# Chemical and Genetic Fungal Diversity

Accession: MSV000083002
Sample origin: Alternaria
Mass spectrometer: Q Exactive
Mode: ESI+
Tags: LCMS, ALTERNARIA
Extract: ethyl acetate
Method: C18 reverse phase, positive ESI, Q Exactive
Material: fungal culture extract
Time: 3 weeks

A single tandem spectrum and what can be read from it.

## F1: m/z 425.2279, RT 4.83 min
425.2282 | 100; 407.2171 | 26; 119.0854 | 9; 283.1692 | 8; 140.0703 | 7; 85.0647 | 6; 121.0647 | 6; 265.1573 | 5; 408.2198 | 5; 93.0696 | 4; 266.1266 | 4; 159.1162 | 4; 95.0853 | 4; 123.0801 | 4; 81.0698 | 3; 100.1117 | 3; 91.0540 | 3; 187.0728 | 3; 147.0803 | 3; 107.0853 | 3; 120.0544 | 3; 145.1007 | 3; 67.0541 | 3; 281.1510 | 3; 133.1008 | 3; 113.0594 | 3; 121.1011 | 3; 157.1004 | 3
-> C24H34NaO5+; most likely C24H34O5 as [M+Na]+. No structure assigned.
Annotated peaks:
- 67.0541 C5H7+
- 81.0698 C6H9+
- 85.0647 C5H9O+
- 91.0540 C7H7+
- 93.0696 C7H9+
- 95.0853 C7H11+
- 107.0853 C8H11+
- 113.0594 C6H9O2+
- 119.0854 C9H11+
- 121.0647 C8H9O+
- 121.1011 C9H13+
- 123.0801 C8H11O+
- 133.1008 C10H13+
- 145.1007 C11H13+
- 147.0803 C10H11O+
- 157.1004 C12H13+
- 159.1162 C12H15+
- 187.0728 C10H12NaO2+
- 265.1573 C19H21O+ (loss of C5H13NaO4)
- 266.1266 C16H19NaO2+•
- 281.1510 C17H22NaO2+ (loss of C7H12O3)
- 283.1692 C19H23O2+ (loss of C5H11NaO3)
- 407.2171 C24H32NaO4+ (loss of H2O)
- 425.2282 C24H34NaO5+ precursor
